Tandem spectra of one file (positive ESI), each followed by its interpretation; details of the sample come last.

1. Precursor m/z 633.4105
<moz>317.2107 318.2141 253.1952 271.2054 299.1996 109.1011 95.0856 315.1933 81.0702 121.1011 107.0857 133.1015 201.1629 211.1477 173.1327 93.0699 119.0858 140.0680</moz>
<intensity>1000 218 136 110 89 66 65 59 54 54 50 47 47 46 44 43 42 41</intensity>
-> Composition C40H57O6+; not identified further. Class: Prenol lipids. Estimated probability 0.98. tR 5.1 min.
Assigned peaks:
  81.0702 = C6H9+
  93.0699 = C7H9+
  95.0856 = C7H11+
  107.0857 = C8H11+
  109.1011 = C8H13+
  119.0858 = C9H11+
  173.1327 = C13H17+
  201.1629 = C15H21+
  211.1477 = C16H19+
  253.1952 = C19H25+
  271.2054 = C19H27O+
  299.1996 = C20H27O2+
  317.2107 = C20H29O3+

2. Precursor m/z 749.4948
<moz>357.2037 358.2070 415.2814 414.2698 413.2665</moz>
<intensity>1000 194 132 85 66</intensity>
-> Not annotated. tR 5.0 min.

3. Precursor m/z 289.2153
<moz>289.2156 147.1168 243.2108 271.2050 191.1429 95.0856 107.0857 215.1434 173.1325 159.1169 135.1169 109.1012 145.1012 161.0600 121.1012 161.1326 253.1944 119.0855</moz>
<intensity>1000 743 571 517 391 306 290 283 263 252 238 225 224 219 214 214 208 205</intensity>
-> Composition C19H29O2+; not identified further. Estimated probability 1.00. tR 5.1 min.
Assigned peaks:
  95.0856 = C7H11+
  107.0857 = C8H11+
  109.1012 = C8H13+
  119.0855 = C9H11+
  135.1169 = C10H15+
  145.1012 = C11H13+
  147.1168 = C11H15+
  159.1169 = C12H15+
  161.0600 = C10H9O2+
  161.1326 = C12H17+
  173.1325 = C13H17+
  191.1429 = C13H19O+ (C6H10O lost)
  215.1434 = C15H19O+ (C4H10O lost)
  243.2108 = C18H27+ (CH2O2 lost)
  253.1944 = C19H25+ (2 H2O lost)
  271.2050 = C19H27O+ (H2O lost)
  289.2156 = C19H29O2+ precursor

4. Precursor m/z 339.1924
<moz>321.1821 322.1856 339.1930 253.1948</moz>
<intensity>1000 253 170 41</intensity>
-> C20H28NaO3+; most likely C20H28O3 as [M+Na]+. No structure assigned. Estimated probability 0.92. tR 5.0 min.
Assigned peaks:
  253.1948 = C19H25+ (CH3NaO3 lost)
  321.1821 = C20H26NaO2+ (H2O lost)
  339.1930 = C20H28NaO3+ precursor
Ranked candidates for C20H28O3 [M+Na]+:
  CC(C)(O)c1ccc2c(c1)CCC1C(C)(C(=O)O)CCCC21C 0.47
  CC(C)c1ccc2c(c1)C(O)CC1C(C)(C(=O)O)CCCC21C 0.10
  none of these 0.43

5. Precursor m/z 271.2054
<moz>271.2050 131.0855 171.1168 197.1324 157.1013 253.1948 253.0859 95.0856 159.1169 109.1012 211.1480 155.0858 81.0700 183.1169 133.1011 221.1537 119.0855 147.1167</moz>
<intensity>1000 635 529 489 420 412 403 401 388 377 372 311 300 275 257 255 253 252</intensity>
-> Composition C19H27O+; not identified further. Estimated probability 1.00. tR 5.0 min.
Assigned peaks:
  81.0700 = C6H9+
  95.0856 = C7H11+
  109.1012 = C8H13+
  119.0855 = C9H11+
  131.0855 = C10H11+
  147.1167 = C11H15+
  155.0858 = C12H11+
  157.1013 = C12H13+
  159.1169 = C12H15+
  171.1168 = C13H15+
  183.1169 = C14H15+ (C5H12O lost)
  197.1324 = C15H17+ (C4H10O lost)
  211.1480 = C16H19+ (C3H8O lost)
  253.1948 = C19H25+ (H2O lost)
  271.2050 = C19H27O+ precursor

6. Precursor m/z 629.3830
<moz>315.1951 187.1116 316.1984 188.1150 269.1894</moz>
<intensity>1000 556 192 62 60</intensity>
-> Composition C40H53O6+; not identified further. Estimated probability 0.96. tR 5.1 min.
Assigned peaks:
  187.1116 = C13H15O+
  269.1894 = C19H25O+
  315.1951 = C20H27O3+

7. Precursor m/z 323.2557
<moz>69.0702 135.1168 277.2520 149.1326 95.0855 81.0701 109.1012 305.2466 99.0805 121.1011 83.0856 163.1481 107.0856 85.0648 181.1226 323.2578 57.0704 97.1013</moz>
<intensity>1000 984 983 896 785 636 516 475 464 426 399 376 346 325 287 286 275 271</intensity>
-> C20H35O3+; most likely C20H34O3 as [M+H]+. No structure assigned. Estimated probability 0.87. tR 5.1 min.
Assigned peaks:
  57.0704 = C4H9+
  69.0702 = C5H9+
  81.0701 = C6H9+
  83.0856 = C6H11+
  85.0648 = C5H9O+
  95.0855 = C7H11+
  97.1013 = C7H13+
  99.0805 = C6H11O+
  107.0856 = C8H11+
  109.1012 = C8H13+
  135.1168 = C10H15+
  149.1326 = C11H17+
  163.1481 = C12H19+
  181.1226 = C11H17O2+
  277.2520 = C19H33O+ (CH2O2 lost)
  305.2466 = C20H33O2+ (H2O lost)
  323.2578 = C20H35O3+ precursor
Ranked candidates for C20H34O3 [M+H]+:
  Imbricatolic Acid, C=C1CCC2C(C)(C(=O)O)CCCC2(C)C1CCC(C)CCO 0.13
  none of these 0.87

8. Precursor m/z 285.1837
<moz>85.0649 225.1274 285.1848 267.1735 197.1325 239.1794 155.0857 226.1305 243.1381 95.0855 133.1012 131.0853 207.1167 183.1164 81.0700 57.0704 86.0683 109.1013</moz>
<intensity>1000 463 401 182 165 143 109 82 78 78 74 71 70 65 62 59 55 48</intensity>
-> Best ion formula, uncertain: C19H25O2+. Estimated probability 0.79. tR 5.0 min.
Assigned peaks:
  57.0704 = C4H9+
  81.0700 = C6H9+
  85.0649 = C5H9O+
  95.0855 = C7H11+
  109.1013 = C8H13+
  131.0853 = C10H11+
  155.0857 = C12H11+
  183.1164 = C14H15+
  197.1325 = C15H17+ (C4H8O2 lost)
  207.1167 = C16H15+ (C3H10O2 lost)
  225.1274 = C16H17O+ (C3H8O lost)
  239.1794 = C18H23+ (CH2O2 lost)
  243.1381 = C16H19O2+ (C3H6 lost)
  267.1735 = C19H23O+ (H2O lost)
  285.1848 = C19H25O2+ precursor

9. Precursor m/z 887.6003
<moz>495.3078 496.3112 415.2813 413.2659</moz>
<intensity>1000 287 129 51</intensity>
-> Unassigned. tR 5.0 min.

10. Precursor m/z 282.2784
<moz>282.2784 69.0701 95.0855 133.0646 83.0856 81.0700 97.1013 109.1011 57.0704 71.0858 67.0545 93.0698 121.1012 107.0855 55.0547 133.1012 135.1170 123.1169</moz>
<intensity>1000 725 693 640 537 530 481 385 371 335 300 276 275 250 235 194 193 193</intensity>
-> Composition C18H36NO+; not identified further. Estimated probability 1.00. tR 5.0 min.
Assigned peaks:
  55.0547 = C4H7+
  57.0704 = C4H9+
  67.0545 = C5H7+
  69.0701 = C5H9+
  71.0858 = C5H11+
  81.0700 = C6H9+
  83.0856 = C6H11+
  93.0698 = C7H9+
  95.0855 = C7H11+
  97.1013 = C7H13+
  107.0855 = C8H11+
  109.1011 = C8H13+
  123.1169 = C9H15+
  135.1170 = C10H15+
  282.2784 = C18H36NO+ precursor

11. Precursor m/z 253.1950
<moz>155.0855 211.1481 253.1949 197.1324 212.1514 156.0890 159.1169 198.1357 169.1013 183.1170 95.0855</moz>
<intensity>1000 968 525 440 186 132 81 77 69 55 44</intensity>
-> Composition C19H25+; not identified further. Estimated probability 1.00. tR 4.8 min.
Assigned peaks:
  95.0855 = C7H11+
  155.0855 = C12H11+ (C7H14 lost)
  159.1169 = C12H15+ (C7H10 lost)
  169.1013 = C13H13+ (C6H12 lost)
  183.1170 = C14H15+ (C5H10 lost)
  197.1324 = C15H17+ (C4H8 lost)
  211.1481 = C16H19+ (C3H6 lost)
  253.1949 = C19H25+ precursor

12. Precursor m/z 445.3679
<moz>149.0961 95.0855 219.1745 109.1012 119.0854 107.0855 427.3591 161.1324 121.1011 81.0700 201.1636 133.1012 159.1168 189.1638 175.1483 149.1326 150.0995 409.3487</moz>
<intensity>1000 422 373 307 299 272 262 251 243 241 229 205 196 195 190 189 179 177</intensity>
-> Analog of Allobetulin (CC1(C)CCC23CCC4(C)C(CCC5C6(C)CCC(O)C(C)(C)C6CCC54C)C2C1OC3); mass difference +1.9793, +O -CH2. Likely C29H48O3, observed as [M+H]+. The link is tentative. tR 5.0 min.
Assigned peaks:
  81.0700 = C6H9+
  95.0855 = C7H11+
  107.0855 = C8H11+
  109.1012 = C8H13+
  119.0854 = C9H11+
  149.0961 = C10H13O+
  149.1326 = C11H17+
  159.1168 = C12H15+
  161.1324 = C12H17+
  175.1483 = C13H19+
  189.1638 = C14H21+
  201.1636 = C15H21+
  219.1745 = C15H23O+
  409.3487 = C29H45O+ (2 H2O lost)
  427.3591 = C29H47O2+ (H2O lost)

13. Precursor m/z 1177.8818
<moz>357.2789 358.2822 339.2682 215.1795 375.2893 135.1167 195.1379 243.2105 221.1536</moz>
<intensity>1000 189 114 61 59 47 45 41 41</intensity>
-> Unknown. tR 5.0 min.

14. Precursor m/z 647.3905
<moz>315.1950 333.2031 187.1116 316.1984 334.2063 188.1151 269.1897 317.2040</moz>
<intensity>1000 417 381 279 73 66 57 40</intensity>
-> No annotation. tR 5.1 min.

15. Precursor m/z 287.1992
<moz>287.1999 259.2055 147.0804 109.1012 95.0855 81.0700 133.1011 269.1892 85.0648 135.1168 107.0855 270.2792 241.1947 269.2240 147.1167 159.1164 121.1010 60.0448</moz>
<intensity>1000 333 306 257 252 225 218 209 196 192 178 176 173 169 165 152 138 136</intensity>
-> Composition C19H27O2+; not identified further. May be an in-source fragment. Estimated probability 1.00. tR 4.9 min.
Assigned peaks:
  81.0700 = C6H9+
  85.0648 = C5H9O+
  95.0855 = C7H11+
  107.0855 = C8H11+
  109.1012 = C8H13+
  135.1168 = C10H15+
  147.0804 = C10H11O+
  147.1167 = C11H15+
  159.1164 = C12H15+
  241.1947 = C18H25+ (CH2O2 lost)
  259.2055 = C18H27O+ (CO lost)
  269.1892 = C19H25O+ (H2O lost)
  287.1999 = C19H27O2+ precursor

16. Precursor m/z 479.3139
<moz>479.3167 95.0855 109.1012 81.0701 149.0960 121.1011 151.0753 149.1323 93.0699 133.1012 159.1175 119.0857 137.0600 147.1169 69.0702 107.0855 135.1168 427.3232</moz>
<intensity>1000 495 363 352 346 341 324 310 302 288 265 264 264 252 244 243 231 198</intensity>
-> C29H44NaO4+; most likely C29H44O4 as [M+Na]+. No structure assigned. This ion alone may not settle the call. Estimated probability 0.90. tR 5.1 min.
Assigned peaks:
  69.0702 = C5H9+
  81.0701 = C6H9+
  93.0699 = C7H9+
  95.0855 = C7H11+
  107.0855 = C8H11+
  109.1012 = C8H13+
  119.0857 = C9H11+
  135.1168 = C10H15+
  137.0600 = C8H9O2+
  147.1169 = C11H15+
  149.0960 = C10H13O+
  149.1323 = C11H17+
  151.0753 = C9H11O2+
  159.1175 = C12H15+
  427.3232 = C28H43O3+ (CHNaO lost)
  479.3167 = C29H44NaO4+ precursor

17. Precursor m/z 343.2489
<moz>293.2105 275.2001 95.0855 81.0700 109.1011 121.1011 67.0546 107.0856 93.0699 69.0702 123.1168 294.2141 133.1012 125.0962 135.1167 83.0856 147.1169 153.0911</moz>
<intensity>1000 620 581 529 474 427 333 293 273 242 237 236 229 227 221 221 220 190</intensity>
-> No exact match. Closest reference: methyl (2E,6E,10R)-10,11-dihydroxy-3,7,11-trimethyldodeca-2,6-dienoate, COC(=O)C=C(C)CCC=C(C)CCC(O)C(C)(C)O ([M+H]+ 285.2060), shifted by +58.0419 (+C3H6O). Ion C19H35O5+, neutral C19H34O5. The formula is firmer than the structure. tR 5.1 min.
Assigned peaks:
  67.0546 = C5H7+
  69.0702 = C5H9+
  81.0700 = C6H9+
  83.0856 = C6H11+
  93.0699 = C7H9+
  95.0855 = C7H11+
  107.0856 = C8H11+
  109.1011 = C8H13+
  123.1168 = C9H15+
  125.0962 = C8H13O+
  135.1167 = C10H15+
  147.1169 = C11H15+
  153.0911 = C9H13O2+
  275.2001 = C18H27O2+ (CH8O3 lost)
  293.2105 = C18H29O3+ (CH6O2 lost)

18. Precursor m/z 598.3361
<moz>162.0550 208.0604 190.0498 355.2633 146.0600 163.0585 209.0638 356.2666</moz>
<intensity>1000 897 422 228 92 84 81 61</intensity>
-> Unassigned. tR 4.8 min.

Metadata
Source: Mus musculus
Mass spectrometer: Q Exactive
Study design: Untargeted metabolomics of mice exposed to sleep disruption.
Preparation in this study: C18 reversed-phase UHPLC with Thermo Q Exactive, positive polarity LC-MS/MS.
Sample: method: C18 reversed-phase UHPLC, positive mode, Q Exactive; strain: C57BL/6N; treatment: sleep disruption (group not specified)
Data set: ONR MouseStudy
Accession: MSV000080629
